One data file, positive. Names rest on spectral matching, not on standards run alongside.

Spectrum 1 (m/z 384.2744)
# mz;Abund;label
57.071;101;C4H9+
74.097;999;C4H12N+
219.840;113;
Composition C21H38NO5+; not identified further. Estimated probability 0.98. Eluted at 502 s.

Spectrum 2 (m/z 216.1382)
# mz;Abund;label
54.033;14;C3H4N+
131.086;255;C10H11+ loss of C4H7NO
133.930;18;
151.939;52;
174.091;14;C11H12NO+ loss of C3H6
188.115;11;
188.143;174;C13H18N+ loss of CO
216.138;999;C14H18NO+ precursor
Composition C14H18NO+; not identified further. Estimated probability 0.97. Eluted at 421 s.

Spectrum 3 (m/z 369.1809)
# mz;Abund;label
69.034;42;C4H5O+
74.097;229;C4H12N+
81.070;43;C6H9+
109.065;48;C7H9O+
119.086;58;C9H11+
159.117;44;C12H15+
173.132;41;C13H17+
181.065;999;C13H9O+
221.283;87;
238.122;157;
266.117;65;
309.145;41;
351.159;54;
C21H25N2O4+; most likely C21H24N2O4 as [M+H]+. No structure assigned. Estimated probability 0.91. Eluted at 405 s.

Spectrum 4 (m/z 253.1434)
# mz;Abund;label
57.070;114;C4H9+
69.070;143;C5H9+
81.070;84;C6H9+
93.070;85;C7H9+
95.086;148;C7H11+
105.033;105;C7H5O+
107.086;85;C8H11+
109.101;139;C8H13+
121.101;111;C9H13+
133.101;91;C10H13+
147.116;97;C11H15+
161.132;172;C12H17+ loss of C2H4O4
235.170;115;
253.143;999;C14H21O4+ precursor
Composition C14H21O4+; not identified further. Estimated probability 0.98. Eluted at 510 s.

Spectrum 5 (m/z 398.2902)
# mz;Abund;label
57.071;121;C4H9+
74.097;999;C4H12N+
245.174;44;
Composition C22H40NO5+; not identified further. Estimated probability 0.98. Eluted at 505 s.

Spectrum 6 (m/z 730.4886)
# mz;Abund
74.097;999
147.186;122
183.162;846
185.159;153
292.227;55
No annotation. Eluted at 477 s.

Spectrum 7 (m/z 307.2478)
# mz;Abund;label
57.071;161;C4H9+
59.050;999;C3H7O+
81.070;77;C6H9+
93.070;80;C7H9+
95.086;91;C7H11+
105.070;55;C8H9+
107.085;54;C8H11+
109.101;60;C8H13+
133.101;54;C10H13+
147.115;56;
201.127;59;
261.185;58;
263.174;55;
289.179;56;
C16H35O5+; most likely C16H34O5 as [M+H]+. No structure assigned. Class: Organooxygen compounds. Estimated probability 0.95. Eluted at 494 s.
Structure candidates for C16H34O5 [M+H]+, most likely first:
3-[3-[3-(3-butoxypropoxy)propoxy]propoxy]propan-1-ol, CCCCOCCCOCCCOCCCOCCCO 0.22
CCCCOCC(C)OCC(C)OCC(C)OCC(C)O 0.14
not listed 0.64

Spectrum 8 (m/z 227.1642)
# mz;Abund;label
55.055;639;C4H7+
57.071;370;C4H9+
67.055;392;C5H7+
69.071;719;C5H9+
79.055;219;C6H7+
81.070;710;C6H9+
83.086;999;C6H11+
93.070;417;C7H9+
95.086;623;C7H11+
97.065;342;C6H9O+
97.102;538;C7H13+
107.086;545;C8H11+
121.101;396;C9H13+
163.148;344;C12H19+ loss of CH2O2 + H2O
Composition C13H23O3+; not identified further. Estimated probability 1.00. Eluted at 483 s.

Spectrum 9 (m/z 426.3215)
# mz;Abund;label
57.071;116;C4H9+
74.097;999;
137.096;54;C9H13O+
218.095;74;
426.321;152;C24H44NO5+ precursor
Composition C24H44NO5+; not identified further. Estimated probability 0.99. Eluted at 392 s.

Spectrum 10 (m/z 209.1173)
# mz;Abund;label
57.071;122;C4H9+
71.050;71;C4H7O+
93.070;114;C7H9+
107.086;151;C8H11+
121.065;91;C8H9O+ loss of C4H8O2
121.101;84;C9H13+ loss of C3H4O3
125.060;279;C7H9O2+ loss of C5H8O
131.086;118;C10H11+ loss of C2H6O3
149.096;177;C10H13O+ loss of C2H4O2
149.133;86;
153.128;160;C10H17O+ loss of C2O2
163.111;82;
181.122;625;C11H17O2+ loss of CO
209.117;999;C12H17O3+ precursor
Composition C12H17O3+; not identified further. Estimated probability 0.99. Eluted at 431 s.

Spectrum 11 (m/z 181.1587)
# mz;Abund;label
55.055;755;C4H7+
67.055;392;C5H7+
69.071;604;C5H9+
81.070;718;C6H9+
83.086;796;C6H11+ loss of C6H10O
93.070;613;C7H9+ loss of C5H12O
95.086;582;C7H11+ loss of C5H10O
97.102;530;C7H13+ loss of C5H8O
107.086;644;C8H11+ loss of C4H10O
109.101;323;C8H13+ loss of C4H8O
121.102;915;C9H13+ loss of C3H8O
153.070;612;
163.148;999;C12H19+ loss of H2O
181.159;699;C12H21O+ precursor
Composition C12H21O+; not identified further. Estimated probability 1.00. Eluted at 450 s.

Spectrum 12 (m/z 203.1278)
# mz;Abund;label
55.055;392;C4H7+
67.055;106;C5H7+
69.071;111;C5H9+
79.055;107;C6H7+
83.086;359;C6H11+
97.102;971;C7H13+
107.086;300;C8H11+ loss of C2H8O4
119.085;134;C9H11+ loss of CH8O4
125.096;999;C8H13O+ loss of C2H6O3
133.101;189;
135.081;143;C9H11O+ loss of CH8O3
147.117;146;
157.101;183;
203.127;127;C10H19O4+ precursor
Composition C10H19O4+; not identified further. Possibly formed in the source. Estimated probability 1.00. Eluted at 514 s.

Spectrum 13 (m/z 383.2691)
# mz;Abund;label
74.097;101;C4H12N+
119.049;442;C8H7O+
192.138;999;C12H18NO+
222.019;43;
Composition C24H35N2O2+; not identified further. Estimated probability 0.97. Eluted at 421 s.

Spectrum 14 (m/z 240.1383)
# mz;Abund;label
153.070;41;C12H9+ loss of C4H9NO
181.065;999;C13H9O+ loss of C3H9N
198.092;42;C13H12NO+ loss of C3H6
240.138;373;C16H18NO+ precursor
Composition C16H18NO+; not identified further. Estimated probability 0.99. Eluted at 469 s.

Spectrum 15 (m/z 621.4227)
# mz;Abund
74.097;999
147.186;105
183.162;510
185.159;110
Unassigned. Eluted at 534 s.

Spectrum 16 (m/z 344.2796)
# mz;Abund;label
57.071;142;C4H9+
62.061;41;C2H8NO+
74.097;999;C4H12N+
89.060;70;
95.086;46;C7H11+
99.045;43;C5H7O2+
101.870;46;
121.102;53;C9H13+
Composition C19H38NO4+; not identified further. Another ion of the same compound would help confirm this. Estimated probability 0.93. Eluted at 491 s.

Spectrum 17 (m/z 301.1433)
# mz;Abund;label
95.086;94;C7H11+
157.101;163;C12H13+
171.117;100;C13H15+
185.095;98;
195.116;96;
199.111;116;
209.132;139;
213.127;99;C15H17O+ loss of C3H4O3
217.769;139;
241.122;149;C16H17O2+ loss of C2H4O2
255.137;155;
283.133;999;C18H19O3+ loss of H2O
283.169;101;
301.145;205;C18H21O4+ precursor
Composition C18H21O4+; not identified further. Estimated probability 0.99. Eluted at 418 s.

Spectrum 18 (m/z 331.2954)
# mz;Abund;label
57.070;128;C4H9+
74.097;999;C4H12N+
81.070;55;C6H9+
107.086;42;C8H11+
109.101;47;C8H13+
185.132;45;
267.174;50;
271.170;43;
285.184;48;
313.178;63;
Composition C18H39N2O3+; not identified further. Another ion of the same compound would help confirm this. Estimated probability 0.97. Eluted at 508 s.

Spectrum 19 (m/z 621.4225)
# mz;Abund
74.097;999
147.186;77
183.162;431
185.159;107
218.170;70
No annotation. Eluted at 427 s.

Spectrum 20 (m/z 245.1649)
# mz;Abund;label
93.070;372;C7H9+
119.049;752;C8H7O+
136.076;999;C8H10NO+
143.085;49;C11H11+
145.101;44;C11H13+
157.101;90;C12H13+ loss of C3H8N2O
171.116;72;C13H15+ loss of C2H6N2O
176.107;117;C11H14NO+ loss of C4H7N
185.096;56;C13H13O+ loss of C2H8N2
185.132;58;
199.111;78;
199.147;64;
217.122;47;
227.106;60;
Composition C15H21N2O+; not identified further. Estimated probability 0.91. Eluted at 436 s.

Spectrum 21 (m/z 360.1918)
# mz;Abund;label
57.070;67;C4H9+
58.066;100;C3H8N+
69.034;119;C4H5O+
74.097;450;C4H12N+
105.034;999;C7H5O+
126.092;370;C7H12NO+
154.086;94;C8H12NO2+
191.070;434;C11H11O3+
238.155;45;C12H20N3O2+
Tentative composition C19H26N3O4+. Estimated probability 0.58. Eluted at 483 s.

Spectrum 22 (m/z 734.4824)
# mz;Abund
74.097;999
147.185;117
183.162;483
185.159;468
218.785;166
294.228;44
Unknown. Eluted at 538 s.

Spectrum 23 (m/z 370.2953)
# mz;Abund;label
57.071;104;C4H9+
74.097;999;C4H12N+
Composition C21H40NO4+; not identified further. Estimated probability 0.96. Eluted at 542 s.

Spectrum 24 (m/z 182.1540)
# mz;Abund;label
55.055;198;C4H7+
67.055;375;C5H7+
69.070;258;C5H9+
81.070;999;C6H9+
95.086;251;C7H11+ loss of C4H9NO
105.070;194;C8H9+ loss of C3H11NO
117.991;178;
119.086;192;C9H11+ loss of C2H9NO
121.101;253;C9H13+ loss of C2H7NO
123.117;657;C9H15+ loss of C2H5NO
136.001;180;
147.117;534;C11H15+ loss of H2O + NH3
165.128;287;C11H17O+ loss of NH3
182.154;297;C11H20NO+ precursor
Composition C11H20NO+; not identified further. Estimated probability 0.97. Eluted at 399 s.

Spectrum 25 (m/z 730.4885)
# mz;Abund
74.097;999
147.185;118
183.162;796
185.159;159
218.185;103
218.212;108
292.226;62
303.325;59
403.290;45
No confident match or formula. Eluted at 392 s.

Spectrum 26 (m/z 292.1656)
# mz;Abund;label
74.097;50;C4H12N+
105.034;999;C7H5O+
125.108;61;C7H13N2+
126.092;41;C7H12NO+
191.070;129;C11H11O3+
Tentative composition C15H22N3O3+. Estimated probability 0.56. Eluted at 450 s.

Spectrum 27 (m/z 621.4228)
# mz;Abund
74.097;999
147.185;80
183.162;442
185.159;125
Not annotated. Eluted at 539 s.

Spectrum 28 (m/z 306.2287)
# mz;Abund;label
70.066;173;C4H8N+
74.097;58;C4H12N+
85.076;113;C4H9N2+
109.089;128;
113.071;999;C5H9N2O+
134.932;44;
177.139;111;C11H17N2+
214.191;44;
215.212;52;
217.761;297;
221.153;228;C12H19N3O+•
231.015;46;
289.203;578;C16H25N4O+ loss of NH3
303.320;70;
Tentative composition C16H28N5O+. Estimated probability 0.62. Eluted at 425 s.

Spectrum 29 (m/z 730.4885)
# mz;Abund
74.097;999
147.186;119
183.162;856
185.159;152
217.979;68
No annotation. Eluted at 499 s.

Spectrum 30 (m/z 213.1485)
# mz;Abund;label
55.055;474;C4H7+
57.071;204;C4H9+
67.055;385;C5H7+
69.070;999;C5H9+
79.055;194;C6H7+
81.070;556;C6H9+
83.086;899;C6H11+
93.070;577;C7H9+
95.086;269;C7H11+
97.065;356;C6H9O+
107.086;442;C8H11+
111.081;209;C7H11O+
121.101;254;C9H13+ loss of C3H8O3
149.133;555;C11H17+ loss of CH2O2 + H2O
Putatively Dodecanedioic acid (C12H22O4, [M+H-H2O]+): O=C(O)CCCCCCCCCCC(=O)O Chain isomers are possible. Belongs to Fatty Acyls. Eluted at 437 s.

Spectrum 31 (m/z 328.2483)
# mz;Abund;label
57.071;105;C4H9+
74.097;999;C4H12N+
171.179;49;
Composition C18H34NO4+; not identified further. Estimated probability 0.93. Eluted at 475 s.

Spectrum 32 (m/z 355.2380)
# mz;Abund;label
57.071;136;C4H9+
74.097;999;C4H12N+
91.058;75;
93.070;70;C7H9+
95.086;77;C7H11+
137.060;85;C8H9O2+
167.085;65;C13H11+
195.081;131;C14H11O+
211.146;67;
212.107;111;C14H14NO+
253.121;84;
308.897;88;
309.184;78;
337.141;78;
Composition C22H31N2O2+; not identified further. Estimated probability 0.98. Eluted at 508 s.

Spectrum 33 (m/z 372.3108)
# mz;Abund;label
57.071;77;C4H9+
74.097;999;C4H12N+
Composition C21H42NO4+; not identified further. Class: Fatty Acyls. Estimated probability 1.00. Eluted at 495 s.

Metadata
Source given for the study: environmental samples
Instrument: Q Exactive
Setting: CTD cast seawater
Material: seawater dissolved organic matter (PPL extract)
Method: LC-MS/MS positive mode, Q Exactive
Dataset: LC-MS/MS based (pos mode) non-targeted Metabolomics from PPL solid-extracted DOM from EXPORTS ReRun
